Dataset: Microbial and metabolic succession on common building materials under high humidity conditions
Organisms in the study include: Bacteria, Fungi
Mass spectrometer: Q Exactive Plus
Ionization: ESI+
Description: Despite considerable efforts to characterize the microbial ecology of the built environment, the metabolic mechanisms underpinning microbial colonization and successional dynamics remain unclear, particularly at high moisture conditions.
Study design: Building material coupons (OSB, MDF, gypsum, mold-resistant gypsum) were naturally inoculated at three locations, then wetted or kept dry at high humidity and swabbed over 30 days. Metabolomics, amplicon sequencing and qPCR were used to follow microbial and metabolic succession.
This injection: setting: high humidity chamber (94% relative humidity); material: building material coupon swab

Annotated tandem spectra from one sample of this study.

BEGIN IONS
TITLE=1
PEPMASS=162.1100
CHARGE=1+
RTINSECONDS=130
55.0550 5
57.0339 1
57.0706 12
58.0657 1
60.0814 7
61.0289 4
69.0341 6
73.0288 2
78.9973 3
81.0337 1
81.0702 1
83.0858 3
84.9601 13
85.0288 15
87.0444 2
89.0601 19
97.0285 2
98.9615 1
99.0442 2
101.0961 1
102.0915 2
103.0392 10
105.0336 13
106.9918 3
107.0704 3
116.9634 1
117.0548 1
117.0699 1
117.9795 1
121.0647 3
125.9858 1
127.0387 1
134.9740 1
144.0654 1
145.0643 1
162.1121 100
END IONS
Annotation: Composition C7H16NO3+; not identified further.
Peak assignments: m/z 162.1121 C7H16NO3+ precursor; m/z 117.0548 C5H9O3+; m/z 107.0704 C4H11O3+; m/z 103.0392 C4H7O3+; m/z 102.0915 C5H12NO+; m/z 99.0442 C5H7O2+; m/z 89.0601 C4H9O2+; m/z 87.0444 C4H7O2+; m/z 85.0288 C4H5O2+; m/z 83.0858 C6H11+; m/z 81.0702 C6H9+; m/z 73.0288 C3H5O2+; m/z 69.0341 C4H5O+; m/z 61.0289 C2H5O2+; m/z 60.0814 C3H10N+; m/z 58.0657 C3H8N+; m/z 57.0706 C4H9+; m/z 57.0339 C3H5O+; m/z 55.0550 C4H7+

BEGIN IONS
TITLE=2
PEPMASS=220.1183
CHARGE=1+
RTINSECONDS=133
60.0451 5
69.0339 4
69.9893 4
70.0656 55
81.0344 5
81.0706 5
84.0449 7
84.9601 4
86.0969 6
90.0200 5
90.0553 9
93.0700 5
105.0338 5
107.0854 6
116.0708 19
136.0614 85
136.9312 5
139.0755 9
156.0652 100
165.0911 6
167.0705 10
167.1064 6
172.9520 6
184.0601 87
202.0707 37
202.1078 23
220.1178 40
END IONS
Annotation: Composition C9H18NO5+; not identified further.
Peak assignments: m/z 220.1178 C9H18NO5+ precursor; m/z 202.1078 C9H16NO4+; m/z 167.0705 C9H11O3+; m/z 156.0652 C7H10NO3+; m/z 139.0755 C8H11O2+; m/z 136.0614 C4H10NO4+; m/z 116.0708 C5H10NO2+; m/z 107.0854 C8H11+; m/z 105.0338 C7H5O+; m/z 93.0700 C7H9+; m/z 90.0553 C3H8NO2+; m/z 86.0969 C5H12N+; m/z 84.0449 C4H6NO+; m/z 81.0706 C6H9+; m/z 81.0344 C5H5O+; m/z 70.0656 C4H8N+; m/z 60.0451 C2H6NO+

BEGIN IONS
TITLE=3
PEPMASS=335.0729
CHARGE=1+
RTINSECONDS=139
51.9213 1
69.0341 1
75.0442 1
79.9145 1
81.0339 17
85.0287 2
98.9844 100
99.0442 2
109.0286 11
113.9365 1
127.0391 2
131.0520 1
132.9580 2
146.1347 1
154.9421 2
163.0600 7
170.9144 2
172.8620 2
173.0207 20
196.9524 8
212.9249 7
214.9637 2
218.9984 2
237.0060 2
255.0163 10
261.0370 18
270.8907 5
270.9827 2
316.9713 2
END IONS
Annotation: Likely formula C9H19O11P ([M+H]+, ion C9H20O11P+). Likely class: Glycerophospholipids.
Candidates for C9H19O11P [M+H]+, with the chance of each: Glycerylphosphoinositol, O=P(O)(OCC(O)CO)OC1C(O)C(O)C(O)C(O)C1O, p=39%; O=P(O)(OCC(O)CO)OC1OC(CO)C(O)C(O)C1O, p=4%; O=P(O)(OC(CO)CO)OC1C(O)C(O)C(O)C(O)C1O (in silico), p=3%; none of these, p=54%
Peak assignments: m/z 261.0370 C6H14O9P+; m/z 173.0207 C3H10O6P+; m/z 163.0600 C6H11O5+; m/z 109.0286 C6H5O2+; m/z 98.9844 H4O4P+; m/z 81.0339 C5H5O+

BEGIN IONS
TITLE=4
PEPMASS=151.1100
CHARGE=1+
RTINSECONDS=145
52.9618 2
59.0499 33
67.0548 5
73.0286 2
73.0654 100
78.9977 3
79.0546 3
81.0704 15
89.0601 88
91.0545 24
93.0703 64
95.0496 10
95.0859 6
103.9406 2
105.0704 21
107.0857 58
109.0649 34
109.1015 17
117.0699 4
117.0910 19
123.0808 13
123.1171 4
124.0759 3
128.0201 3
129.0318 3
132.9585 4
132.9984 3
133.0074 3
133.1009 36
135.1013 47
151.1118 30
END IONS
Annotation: Composition C10H15O+; not identified further.
Peak assignments: m/z 151.1118 C10H15O+ precursor; m/z 133.1009 C10H13+; m/z 123.0808 C8H11O+; m/z 109.1015 C8H13+; m/z 109.0649 C7H9O+; m/z 107.0857 C8H11+; m/z 105.0704 C8H9+; m/z 95.0859 C7H11+; m/z 95.0496 C6H7O+; m/z 93.0703 C7H9+; m/z 91.0545 C7H7+; m/z 81.0704 C6H9+; m/z 73.0654 C4H9O+; m/z 67.0548 C5H7+; m/z 59.0499 C3H7O+

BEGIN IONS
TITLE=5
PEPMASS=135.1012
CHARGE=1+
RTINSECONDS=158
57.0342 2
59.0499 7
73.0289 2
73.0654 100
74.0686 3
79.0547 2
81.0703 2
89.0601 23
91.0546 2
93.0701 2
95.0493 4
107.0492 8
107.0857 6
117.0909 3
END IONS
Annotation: Composition C6H15O3+; not identified further. Likely class: Organooxygen compounds.
Peak assignments: m/z 89.0601 C4H9O2+; m/z 73.0654 C4H9O+; m/z 59.0499 C3H7O+

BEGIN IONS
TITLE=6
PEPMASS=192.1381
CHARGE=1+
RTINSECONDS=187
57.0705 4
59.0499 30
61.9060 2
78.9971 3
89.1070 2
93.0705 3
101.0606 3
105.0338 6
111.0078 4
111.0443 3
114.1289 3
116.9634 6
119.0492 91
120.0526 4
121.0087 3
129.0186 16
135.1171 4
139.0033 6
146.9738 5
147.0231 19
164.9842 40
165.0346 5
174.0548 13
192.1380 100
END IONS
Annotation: Composition C12H18NO+; not identified further. Likely class: Benzene and substituted derivatives.
Peak assignments: m/z 192.1380 C12H18NO+ precursor; m/z 135.1171 C10H15+; m/z 119.0492 C8H7O+; m/z 105.0338 C7H5O+; m/z 59.0499 C3H7O+; m/z 57.0705 C4H9+

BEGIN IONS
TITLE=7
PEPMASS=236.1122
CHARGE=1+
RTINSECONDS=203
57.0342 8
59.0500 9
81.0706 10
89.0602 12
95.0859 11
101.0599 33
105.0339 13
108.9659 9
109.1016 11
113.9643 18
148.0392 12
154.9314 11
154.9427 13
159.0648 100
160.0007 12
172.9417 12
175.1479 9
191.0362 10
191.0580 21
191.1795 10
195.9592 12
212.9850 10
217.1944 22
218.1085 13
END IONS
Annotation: Likely formula C9H14O6 ([M+NH4]+, ion C9H18NO6+).
Candidates for C9H14O6 [M+NH4]+, with the chance of each: triacetin, CC(=O)OCC(COC(C)=O)OC(C)=O, p=34%; 1,1-diacetyloxypropan-2-yl acetate, CC(=O)OC(C)C(OC(C)=O)OC(C)=O, p=34%; none of these, p=32%
Peak assignments: m/z 159.0648 C7H11O4+; m/z 109.1016 C8H13+; m/z 105.0339 C7H5O+; m/z 101.0599 C5H9O2+; m/z 95.0859 C7H11+; m/z 89.0602 C4H9O2+; m/z 81.0706 C6H9+; m/z 59.0500 C3H7O+; m/z 57.0342 C3H5O+

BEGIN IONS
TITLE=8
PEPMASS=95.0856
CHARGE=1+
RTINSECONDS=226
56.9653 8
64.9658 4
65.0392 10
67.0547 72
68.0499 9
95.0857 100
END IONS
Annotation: Composition C7H11+; not identified further.
Peak assignments: m/z 95.0857 C7H11+ precursor; m/z 67.0547 C5H7+; m/z 65.0392 C5H5+

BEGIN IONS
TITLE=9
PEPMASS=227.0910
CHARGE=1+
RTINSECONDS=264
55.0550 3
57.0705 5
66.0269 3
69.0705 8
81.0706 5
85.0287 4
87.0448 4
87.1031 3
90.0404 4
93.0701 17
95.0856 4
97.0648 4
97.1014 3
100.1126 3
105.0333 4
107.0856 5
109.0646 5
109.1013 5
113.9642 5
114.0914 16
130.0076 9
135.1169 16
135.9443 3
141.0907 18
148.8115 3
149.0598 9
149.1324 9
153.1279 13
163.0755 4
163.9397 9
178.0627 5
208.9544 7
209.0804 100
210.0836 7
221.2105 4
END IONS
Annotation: Likely formula C11H14O5 ([M+H]+, ion C11H15O5+).
Peak assignments: m/z 209.0804 C11H13O4+; m/z 163.0755 C10H11O2+; m/z 149.0598 C9H9O2+; m/z 141.0907 C8H13O2+; m/z 109.1013 C8H13+; m/z 109.0646 C7H9O+; m/z 107.0856 C8H11+; m/z 105.0333 C7H5O+; m/z 97.0648 C6H9O+; m/z 95.0856 C7H11+; m/z 93.0701 C7H9+; m/z 85.0287 C4H5O2+; m/z 81.0706 C6H9+; m/z 69.0705 C5H9+; m/z 57.0705 C4H9+

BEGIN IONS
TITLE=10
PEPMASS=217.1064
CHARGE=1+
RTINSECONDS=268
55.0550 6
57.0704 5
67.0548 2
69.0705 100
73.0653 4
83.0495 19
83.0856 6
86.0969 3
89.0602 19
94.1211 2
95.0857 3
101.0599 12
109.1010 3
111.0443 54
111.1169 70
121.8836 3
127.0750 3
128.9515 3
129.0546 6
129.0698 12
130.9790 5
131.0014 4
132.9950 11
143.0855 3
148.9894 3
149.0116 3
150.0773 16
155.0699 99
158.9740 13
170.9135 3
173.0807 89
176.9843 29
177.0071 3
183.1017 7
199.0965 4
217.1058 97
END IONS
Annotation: Likely formula C10H16O5 ([M+H]+, ion C10H17O5+).
Candidates, with the chance of each: Lactone G (AA-DEG), O=C1CCCCC(=O)OCCOCCO1 as [M+H]+, p=30%; bis(2-hydroxyethyl) hexanedioate, O=C(CCCCC(=O)OCCO)OCCO as [M+H-H2O]+, p=10%; 6-[2-(2-hydroxyethoxy)ethoxy]-6-oxohexanoic acid, O=C(O)CCCCC(=O)OCCOCCO as [M+H-H2O]+, p=3%; none of these, p=57%
Peak assignments: m/z 217.1058 C10H17O5+ precursor; m/z 173.0807 C8H13O4+; m/z 155.0699 C8H11O3+; m/z 129.0546 C6H9O3+; m/z 111.1169 C8H15+; m/z 111.0443 C6H7O2+; m/z 101.0599 C5H9O2+; m/z 89.0602 C4H9O2+; m/z 83.0856 C6H11+; m/z 83.0495 C5H7O+; m/z 73.0653 C4H9O+; m/z 69.0705 C5H9+; m/z 57.0704 C4H9+; m/z 55.0550 C4H7+

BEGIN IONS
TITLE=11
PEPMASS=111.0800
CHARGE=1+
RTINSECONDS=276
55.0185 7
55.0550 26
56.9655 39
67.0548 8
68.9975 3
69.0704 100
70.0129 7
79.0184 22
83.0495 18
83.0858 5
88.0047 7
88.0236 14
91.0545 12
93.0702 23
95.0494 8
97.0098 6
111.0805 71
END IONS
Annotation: Composition C7H11O+; not identified further.
Candidates for C7H10O [M+H]+, with the chance of each: 4-methylhexa-3,5-dien-2-one, C=CC(C)=CC(C)=O, p=5%; hepta-3,5-dien-2-one, CC=CC=CC(C)=O, p=5%; none of these, p=90%
Peak assignments: m/z 111.0805 C7H11O+ precursor; m/z 95.0494 C6H7O+; m/z 93.0702 C7H9+; m/z 83.0858 C6H11+; m/z 83.0495 C5H7O+; m/z 69.0704 C5H9+; m/z 67.0548 C5H7+; m/z 55.0550 C4H7+; m/z 55.0185 C3H3O+

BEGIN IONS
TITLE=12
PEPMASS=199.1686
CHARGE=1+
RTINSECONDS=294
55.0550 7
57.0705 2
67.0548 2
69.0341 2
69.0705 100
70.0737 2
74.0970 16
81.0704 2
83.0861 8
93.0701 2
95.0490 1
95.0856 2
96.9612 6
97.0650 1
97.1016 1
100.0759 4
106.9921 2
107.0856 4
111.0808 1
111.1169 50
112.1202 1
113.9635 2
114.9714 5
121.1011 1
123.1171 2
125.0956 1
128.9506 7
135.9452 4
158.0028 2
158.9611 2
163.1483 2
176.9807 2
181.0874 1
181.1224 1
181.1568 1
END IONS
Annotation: Composition C12H23O2+; not identified further.
Peak assignments: m/z 111.1169 C8H15+; m/z 107.0856 C8H11+; m/z 83.0861 C6H11+; m/z 69.0705 C5H9+; m/z 55.0550 C4H7+
